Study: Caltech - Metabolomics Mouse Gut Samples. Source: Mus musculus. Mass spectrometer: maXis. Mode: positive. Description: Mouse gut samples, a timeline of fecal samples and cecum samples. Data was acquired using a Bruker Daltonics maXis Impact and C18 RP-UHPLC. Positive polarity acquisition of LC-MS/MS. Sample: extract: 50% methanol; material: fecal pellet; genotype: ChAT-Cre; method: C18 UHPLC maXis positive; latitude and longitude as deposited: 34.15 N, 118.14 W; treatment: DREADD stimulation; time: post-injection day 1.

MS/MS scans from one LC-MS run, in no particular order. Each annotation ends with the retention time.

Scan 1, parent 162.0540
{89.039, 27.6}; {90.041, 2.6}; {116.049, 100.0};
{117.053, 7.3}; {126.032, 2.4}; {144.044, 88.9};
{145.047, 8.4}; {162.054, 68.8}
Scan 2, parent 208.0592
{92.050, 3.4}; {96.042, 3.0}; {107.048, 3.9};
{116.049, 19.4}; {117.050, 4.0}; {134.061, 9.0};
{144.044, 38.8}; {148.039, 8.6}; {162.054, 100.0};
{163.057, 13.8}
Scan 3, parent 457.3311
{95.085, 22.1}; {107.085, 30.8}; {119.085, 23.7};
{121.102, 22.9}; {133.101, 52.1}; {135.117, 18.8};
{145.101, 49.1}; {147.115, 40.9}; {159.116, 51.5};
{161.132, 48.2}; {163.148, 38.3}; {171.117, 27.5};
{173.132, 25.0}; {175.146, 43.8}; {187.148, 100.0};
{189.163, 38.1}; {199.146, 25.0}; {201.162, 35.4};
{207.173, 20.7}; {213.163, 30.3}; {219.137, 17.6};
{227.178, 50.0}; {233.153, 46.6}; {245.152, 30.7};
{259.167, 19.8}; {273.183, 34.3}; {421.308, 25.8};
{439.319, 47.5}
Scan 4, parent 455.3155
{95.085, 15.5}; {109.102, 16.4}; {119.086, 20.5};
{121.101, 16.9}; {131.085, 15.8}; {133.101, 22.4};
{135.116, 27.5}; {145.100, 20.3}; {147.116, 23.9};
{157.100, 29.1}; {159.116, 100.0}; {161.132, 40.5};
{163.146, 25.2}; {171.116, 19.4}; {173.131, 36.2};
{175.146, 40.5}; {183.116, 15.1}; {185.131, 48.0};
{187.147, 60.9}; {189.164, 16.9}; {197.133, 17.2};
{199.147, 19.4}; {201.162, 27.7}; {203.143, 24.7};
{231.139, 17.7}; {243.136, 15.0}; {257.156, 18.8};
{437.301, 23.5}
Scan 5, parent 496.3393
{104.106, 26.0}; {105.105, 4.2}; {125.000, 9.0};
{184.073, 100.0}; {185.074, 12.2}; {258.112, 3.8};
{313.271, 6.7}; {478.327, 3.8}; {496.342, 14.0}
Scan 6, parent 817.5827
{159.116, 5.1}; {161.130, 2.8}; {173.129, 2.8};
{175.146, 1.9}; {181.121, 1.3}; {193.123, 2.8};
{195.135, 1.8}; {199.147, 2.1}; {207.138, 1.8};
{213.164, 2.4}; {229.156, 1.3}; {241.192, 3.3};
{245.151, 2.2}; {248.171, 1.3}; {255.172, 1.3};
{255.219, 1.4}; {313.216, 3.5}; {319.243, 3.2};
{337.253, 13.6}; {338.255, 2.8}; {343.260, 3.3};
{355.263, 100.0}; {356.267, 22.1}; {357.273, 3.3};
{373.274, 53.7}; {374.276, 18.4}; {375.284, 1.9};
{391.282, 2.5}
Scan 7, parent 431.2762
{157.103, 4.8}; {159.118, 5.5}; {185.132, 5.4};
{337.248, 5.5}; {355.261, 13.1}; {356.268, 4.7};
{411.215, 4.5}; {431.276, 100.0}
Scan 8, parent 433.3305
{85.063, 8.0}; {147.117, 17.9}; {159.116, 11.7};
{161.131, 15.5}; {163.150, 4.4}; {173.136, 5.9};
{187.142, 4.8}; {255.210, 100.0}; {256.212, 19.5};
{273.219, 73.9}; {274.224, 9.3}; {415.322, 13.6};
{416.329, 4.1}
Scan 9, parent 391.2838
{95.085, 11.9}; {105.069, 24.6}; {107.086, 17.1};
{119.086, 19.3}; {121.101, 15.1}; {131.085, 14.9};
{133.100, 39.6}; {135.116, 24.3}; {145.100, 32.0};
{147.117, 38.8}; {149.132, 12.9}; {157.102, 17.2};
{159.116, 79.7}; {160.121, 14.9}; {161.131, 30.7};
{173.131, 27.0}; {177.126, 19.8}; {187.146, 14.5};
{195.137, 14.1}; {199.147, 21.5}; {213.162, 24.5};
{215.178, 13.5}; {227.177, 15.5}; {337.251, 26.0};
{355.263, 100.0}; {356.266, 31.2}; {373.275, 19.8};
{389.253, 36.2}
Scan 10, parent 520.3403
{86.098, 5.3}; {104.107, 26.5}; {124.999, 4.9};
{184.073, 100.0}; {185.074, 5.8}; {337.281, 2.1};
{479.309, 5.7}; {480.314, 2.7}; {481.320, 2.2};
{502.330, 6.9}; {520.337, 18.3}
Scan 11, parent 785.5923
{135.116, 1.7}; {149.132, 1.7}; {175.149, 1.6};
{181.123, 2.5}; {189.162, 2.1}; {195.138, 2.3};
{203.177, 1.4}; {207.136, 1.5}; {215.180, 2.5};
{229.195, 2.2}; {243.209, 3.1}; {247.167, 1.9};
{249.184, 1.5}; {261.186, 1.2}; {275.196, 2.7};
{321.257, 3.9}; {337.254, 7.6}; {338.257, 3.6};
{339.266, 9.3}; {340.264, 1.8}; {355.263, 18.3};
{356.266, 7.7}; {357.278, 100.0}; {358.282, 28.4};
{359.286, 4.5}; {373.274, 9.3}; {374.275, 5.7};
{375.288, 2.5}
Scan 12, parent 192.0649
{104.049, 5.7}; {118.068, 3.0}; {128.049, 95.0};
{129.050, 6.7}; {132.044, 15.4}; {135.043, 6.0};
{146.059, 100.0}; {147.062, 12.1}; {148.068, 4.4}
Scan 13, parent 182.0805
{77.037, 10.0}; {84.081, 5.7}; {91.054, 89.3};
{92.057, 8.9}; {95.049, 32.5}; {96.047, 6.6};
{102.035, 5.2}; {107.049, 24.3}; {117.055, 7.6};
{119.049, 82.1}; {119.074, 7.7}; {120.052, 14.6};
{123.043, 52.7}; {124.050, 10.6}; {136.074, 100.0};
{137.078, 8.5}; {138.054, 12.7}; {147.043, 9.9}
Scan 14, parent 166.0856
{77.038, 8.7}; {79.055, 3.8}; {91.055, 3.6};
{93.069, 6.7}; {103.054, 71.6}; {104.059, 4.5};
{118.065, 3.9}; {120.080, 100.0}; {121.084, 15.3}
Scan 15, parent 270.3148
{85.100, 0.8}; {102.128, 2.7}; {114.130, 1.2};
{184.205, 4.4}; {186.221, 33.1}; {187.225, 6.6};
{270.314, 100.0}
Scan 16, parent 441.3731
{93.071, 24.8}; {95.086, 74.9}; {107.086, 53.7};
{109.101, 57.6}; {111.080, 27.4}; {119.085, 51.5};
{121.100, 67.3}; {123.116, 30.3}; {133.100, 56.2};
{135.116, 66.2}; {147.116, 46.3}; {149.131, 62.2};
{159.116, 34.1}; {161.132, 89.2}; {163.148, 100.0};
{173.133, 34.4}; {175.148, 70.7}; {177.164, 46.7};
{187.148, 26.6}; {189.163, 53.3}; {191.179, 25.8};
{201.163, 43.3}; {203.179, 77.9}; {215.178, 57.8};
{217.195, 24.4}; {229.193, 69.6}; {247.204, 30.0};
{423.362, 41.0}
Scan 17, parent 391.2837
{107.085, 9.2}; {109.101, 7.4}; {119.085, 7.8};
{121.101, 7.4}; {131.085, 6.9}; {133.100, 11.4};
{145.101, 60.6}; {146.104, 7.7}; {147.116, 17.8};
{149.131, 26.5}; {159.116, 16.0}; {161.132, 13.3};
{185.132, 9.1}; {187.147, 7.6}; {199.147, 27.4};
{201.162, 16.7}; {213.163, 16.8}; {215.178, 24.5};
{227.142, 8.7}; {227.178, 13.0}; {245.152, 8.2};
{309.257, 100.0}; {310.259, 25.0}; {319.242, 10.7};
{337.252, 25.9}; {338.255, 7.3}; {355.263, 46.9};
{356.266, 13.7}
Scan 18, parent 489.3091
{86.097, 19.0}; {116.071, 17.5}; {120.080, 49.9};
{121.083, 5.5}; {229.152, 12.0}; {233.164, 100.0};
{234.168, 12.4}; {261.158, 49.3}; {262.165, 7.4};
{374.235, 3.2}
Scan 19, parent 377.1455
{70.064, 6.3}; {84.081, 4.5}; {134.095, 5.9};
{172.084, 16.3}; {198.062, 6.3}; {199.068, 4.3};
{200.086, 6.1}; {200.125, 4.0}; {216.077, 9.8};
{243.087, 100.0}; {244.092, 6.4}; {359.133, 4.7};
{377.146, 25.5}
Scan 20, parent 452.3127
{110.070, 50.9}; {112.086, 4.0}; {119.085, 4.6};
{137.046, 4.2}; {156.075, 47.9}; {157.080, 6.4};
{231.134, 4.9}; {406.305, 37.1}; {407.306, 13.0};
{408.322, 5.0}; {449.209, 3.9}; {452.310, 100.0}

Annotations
1 (162.0540): Likely formula C9H7NO2 ([M+H]+, ion C9H8NO2+). tR 2.65 min.
Ranked candidates for C9H7NO2 [M+H]+: 2,4-Quinolinediol, Oc1cc(O)c2ccccc2n1 (21%) | 2,8-Quinolinediol, O=c1ccc2cccc(O)c2[nH]1 (6%) | quinoline-2,6-diol, Oc1ccc2nc(O)ccc2c1 (4%) | 7-hydroxy-1H-quinolin-2-one, O=c1ccc2ccc(O)cc2[nH]1 (4%) | not listed (65%)
Annotated peaks: 162.054 C9H8NO2+ (precursor) | 144.044 C9H6NO+ loss of H2O | 116.049 C8H6N+ loss of CH2O2 | 89.039 C7H5+ loss of C2H3NO2
2 (208.0592): Likely formula C10H9NO4 ([M+H]+, ion C10H10NO4+). tR 1.80 min.
Ranked candidates for C10H9NO4 [M+H]+: 2-(7-hydroxy-2-oxo-1,3-dihydroindol-3-yl)acetic acid, O=C(O)CC1C(=O)Nc2c(O)cccc21 (14%) | 2-(6-hydroxy-2-oxo-1,3-dihydroindol-3-yl)acetic acid, O=C(O)CC1C(=O)Nc2cc(O)ccc21 (5%) | 2-(5-hydroxy-2-oxo-1,3-dihydroindol-3-yl)acetic acid, O=C(O)CC1C(=O)Nc2ccc(O)cc21 (in silico) (3%) | not listed (78%)
Annotated peaks: 162.054 C9H8NO2+ loss of CH2O2 | 148.039 C8H6NO2+ loss of C2H4O2 | 144.044 C9H6NO+ loss of CH2O2 + H2O | 116.049 C8H6N+ loss of C2H4O4
3 (457.3311): Level 3: related to the [M+H-2H2O]+ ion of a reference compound, CC(CCC(=O)O)C1CCC2C3C(O)C(C)C4CC(O)CCC4(C)C3CC(O)C12C, with +C4H6O (+70.0419 Da). Ion formula C29H45O4+. Treat the relationship as a lead only. tR 5.22 min.
Annotated peaks: 439.319 C29H43O3+ loss of H2O | 421.308 C29H41O2+ loss of 2 H2O | 245.152 C16H21O2+ | 227.178 C17H23+ | 219.137 C14H19O2+ | 213.163 C16H21+ | 201.162 C15H21+ | 189.163 C14H21+ | 187.148 C14H19+ | 173.132 C13H17+ | 171.117 C13H15+ | 161.132 C12H17+ | 159.116 C12H15+ | 147.115 C11H15+ | 145.101 C11H13+ | 135.117 C10H15+ | 133.101 C10H13+ | 119.085 C9H11+ | 107.085 C8H11+ | 95.085 C7H11+
4 (455.3155): Composition C29H43O4+; not identified further. tR 5.17 min.
Annotated peaks: 437.301 C29H41O3+ loss of H2O | 243.136 C16H19O2+ | 203.143 C14H19O+ | 201.162 C15H21+ | 199.147 C15H19+ | 189.164 C14H21+ | 187.147 C14H19+ | 185.131 C14H17+ | 183.116 C14H15+ | 171.116 C13H15+ | 161.132 C12H17+ | 159.116 C12H15+ | 157.100 C12H13+ | 147.116 C11H15+ | 135.116 C10H15+ | 133.101 C10H13+ | 131.085 C10H11+ | 121.101 C9H13+ | 95.085 C7H11+
5 (496.3393): [M+H]+ of LPC 16:0, C24H50NO7P (rule-based lipid annotation). tR 6.52 min.
Annotated peaks: 496.342 C24H51NO7P+ (precursor) | 313.271 C19H37O3+ | 184.073 C5H15NO4P+ | 125.000 C2H6O4P+ | 104.106 C5H14NO+
6 (817.5827): Composition C48H81O10+; not identified further. Class: Steroids and steroid derivatives. tR 4.82 min.
Ranked candidates for C24H40O5 [2M+H]+: cholic acid, CC(CCC(=O)O)C1CCC2C3C(O)CC4CC(O)CCC4(C)C3CC(O)C12C (30%) | not listed (70%)
Annotated peaks: 373.274 C24H37O3+ | 355.263 C24H35O2+ | 337.253 C24H33O+ | 159.116 C12H15+
7 (431.2762): Composition C24H40NaO5+; not identified further. tR 4.80 min.
Annotated peaks: 431.276 C24H40NaO5+ (precursor) | 337.248 C22H34NaO+ loss of C2H6O4 | 185.132 C14H17+
8 (433.3305): Composition C27H45O4+; not identified further. tR 7.09 min.
Annotated peaks: 273.219 C19H29O+ | 255.210 C19H27+ | 161.131 C12H17+ | 159.116 C12H15+ | 147.117 C11H15+
9 (391.2838): Likely formula C24H38O4 ([M+H]+, ion C24H39O4+). Class: Steroids and steroid derivatives. tR 4.97 min.
Ranked candidates: CC(CCC(=O)O)C1CCC2C3CC(=O)C4CC(O)CCC4(C)C3CCC12C as [M+H]+ (16%) | 3beta,7beta-Dihydroxychol-5-en-24-oic Acid, CC(CCC(=O)O)C1CCC2C3C(O)C=C4CC(O)CCC4(C)C3CCC12C as [M+H]+ (6%) | Muricholic acid, CC(CCC(=O)O)C1CCC2C3C(O)C(O)C4CC(O)CCC4(C)C3CCC12C as [M+H-H2O]+ (4%) | 12alpha-hydroxy-3-oxo-5beta-cholan-24-oate, CC(CCC(=O)O)C1CCC2C3CCC4CC(=O)CCC4(C)C3CC(O)C12C as [M+H]+ (4%) | not listed (70%)
Annotated peaks: 355.263 C24H35O2+ loss of 2 H2O | 337.251 C24H33O+ loss of 3 H2O | 215.178 C16H23+ | 213.162 C16H21+ | 199.147 C15H19+ | 195.137 C12H19O2+ | 187.146 C14H19+ | 173.131 C13H17+ | 161.131 C12H17+ | 159.116 C12H15+ | 149.132 C11H17+ | 147.117 C11H15+ | 145.100 C11H13+ | 135.116 C10H15+ | 133.100 C10H13+ | 131.085 C10H11+ | 121.101 C9H13+ | 119.086 C9H11+ | 107.086 C8H11+ | 105.069 C8H9+ | 95.085 C7H11+
10 (520.3403): [M+H]+ of LPC 18:2, C26H50NO7P (rule-based lipid annotation). tR 6.31 min.
Annotated peaks: 520.337 C26H51NO7P+ (precursor) | 479.309 C24H48O7P+ loss of C2H3N | 184.073 C5H15NO4P+ | 124.999 C2H6O4P+ | 104.107 C5H14NO+
11 (785.5923): Composition C48H81O8+; not identified further. Class: Steroids and steroid derivatives. tR 6.05 min.
Ranked candidates for C24H40O4 [2M+H]+: Deoxycholic acid, CC(CCC(=O)O)C1CCC2C3CCC4CC(O)CCC4(C)C3CC(O)C12C (30%) | ChenoDeoxyCholic acid, CC(CCC(=O)O)C1CCC2C3C(O)CC4CC(O)CCC4(C)C3CCC12C (13%) | Hyodeoxycholic acid, CC(CCC(=O)O)C1CCC2C3CC(O)C4CC(O)CCC4(C)C3CCC12C (5%) | CC(CCC(=O)O)C1CCC2C3CCC4CC(O)CCC4(C)C3C(O)CC12C (4%) | 1beta,3alpha-Dihydroxy-5beta-cholan-24-oic Acid, CC(CCC(=O)O)C1CCC2C3CCC4CC(O)CC(O)C4(C)C3CCC12C (3%) | not listed (45%)
Annotated peaks: 373.274 C24H37O3+ | 357.278 C24H37O2+ | 355.263 C24H35O2+ | 339.266 C24H35O+
12 (192.0649): Level 2: (2-oxo-2,3-dihydro-1H-indol-3-yl)acetic acid | C10H9NO3 | [M+H]+ | O=C(O)CC1C(O)=Nc2ccccc21 A positional isomer or stereoisomer could give the same spectrum. tR 2.69 min.
Annotated peaks: 146.059 C9H8NO+ loss of CH2O2 | 132.044 C8H6NO+ (*C1C(O)=Nc2ccccc21) | 128.049 C9H6N+ loss of CH2O2 + H2O | 104.049 C7H6N+ loss of C3H4O3
13 (182.0805): C9H11NO3, seen as [M+H]+. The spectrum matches Tyrosine, NC(Cc1ccc(O)cc1)C(=O)O (MSI level 2). Class: Carboxylic acids and derivatives. tR 0.33 min.
Annotated peaks: 136.074 C8H10NO+ tyrosine immonium | 123.043 C7H7O2+ loss of C2H5NO | 119.049 C8H7O+ loss of CH5NO2 | 107.049 C7H7O+ hydroxybenzyl | 95.049 C6H7O+ (*c1ccc(O)cc1) | 91.054 C7H7+ benzyl/tropylium | 77.037 C6H5+ phenyl
14 (166.0856): Neutral formula C9H11NO2 ([M+H]+); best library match Phenylalanine, SMILES NC(Cc1ccccc1)C(=O)O. tR 0.49 min.
Annotated peaks: 120.080 C8H10N+ phenylalanine immonium | 103.054 C8H7+ loss of CH5NO2 | 93.069 C7H9+ (*Cc1ccccc1) | 91.055 C7H7+ benzyl/tropylium
15 (270.3148): Composition C18H40N+; not identified further. Class: Organonitrogen compounds. tR 6.17 min.
Annotated peaks: 270.314 C18H40N+ (precursor) | 186.221 C12H28N+ loss of C6H12 | 184.205 C12H26N+ loss of C6H14 | 102.128 C6H16N+
16 (441.3731): Level 2: Soyaspongenol C | C30H48O2 | [M+H]+ | CC1(C)C=CC2(C)CCC3(C)C(=CCC4C5(C)CCC(O)C(C)(CO)C5CCC43C)C2C1. tR 7.30 min.
Annotated peaks: 423.362 C30H47O+ loss of H2O | 247.204 C17H27O+ | 229.193 C17H25+ | 217.195 C16H25+ | 215.178 C16H23+ | 203.179 C15H23+ | 201.163 C15H21+ | 191.179 C14H23+ | 189.163 C14H21+ | 187.148 C14H19+ | 177.164 C13H21+ | 175.148 C13H19+ | 173.133 C13H17+ | 163.148 C12H19+ | 161.132 C12H17+ | 159.116 C12H15+ | 149.131 C11H17+ | 147.116 C11H15+ | 135.116 C10H15+ | 133.100 C10H13+ | 123.116 C9H15+ | 121.100 C9H13+ | 119.085 C9H11+ | 111.080 C7H11O+ | 109.101 C8H13+ | 107.086 C8H11+ | 95.086 C7H11+
17 (391.2837): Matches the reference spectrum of 12-Ketolithocholic acid. Formula C24H38O4, ion [M+H]+, structure CC(CCC(=O)O)C1CCC2C3CCC4CC(O)CCC4(C)C3CC(=O)C12C. Regioisomers cannot be ruled out by MS2. tR 5.68 min.
Annotated peaks: 355.263 C24H35O2+ loss of 2 H2O | 337.252 C24H33O+ loss of 3 H2O | 319.242 C24H31+ loss of H8O4 | 309.257 C23H33+ loss of CH6O4 | 245.152 C16H21O2+ | 227.178 C17H23+ | 215.178 C16H23+ | 213.163 C16H21+ | 199.147 C15H19+ | 187.147 C14H19+ | 185.132 C14H17+ | 161.132 C12H17+ | 159.116 C12H15+ | 149.131 C11H17+ | 147.116 C11H15+ | 145.101 C11H13+ | 133.100 C10H13+ | 131.085 C10H11+ | 121.101 C9H13+ | 119.085 C9H11+ | 109.101 C8H13+ | 107.085 C8H11+
18 (489.3091): Likely formula C26H40N4O5 ([M+H]+, ion C26H41N4O5+). Class: Polypeptides. tR 4.19 min.
Annotated peaks: 262.165 C12H24NO5+ | 261.158 C15H21N2O2+ | 233.164 C14H21N2O+ | 120.080 C8H10N+ | 86.097 C5H12N+
19 (377.1455): Neutral formula C17H20N4O6 ([M+H]+); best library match Riboflavin, SMILES Cc1cc2nc3c(=O)[nH]c(=O)nc-3n(CC(O)C(O)C(O)CO)c2cc1C. tR 2.85 min.
Annotated peaks: 377.146 C17H21N4O6+ (precursor) | 359.133 C17H19N4O5+ loss of H2O | 243.087 C12H11N4O2+ (*n1c2nc(=O)[nH]c(=O)c-2nc2cc(C)c(C)cc21) | 200.086 C4H14N3O6+
20 (452.3127): Likely formula C24H41N3O5 ([M+H]+, ion C24H42N3O5+). Class: Carboxylic acids and derivatives. tR 4.30 min.
Ranked candidates for C24H41N3O5 [M+H]+: O=C(O)CCCCCCCCCCCCCCCCC(=O)NC(Cc1cnc[nH]1)C(=O)O (in silico) (12%) | O=C(CCCCCCCC1OC1CCCCCCCCO)NC(Cc1cnc[nH]1)C(=O)O (in silico) (4%) | not listed (84%)
Annotated peaks: 452.310 C24H42N3O5+ (precursor) | 408.322 C23H42N3O3+ loss of CO2 | 406.305 C23H40N3O3+ loss of CH2O2 | 231.134 C10H19N2O4+ | 156.075 C6H10N3O2+ | 119.085 C9H11+ | 112.086 C5H10N3+ | 110.070 C5H8N3+
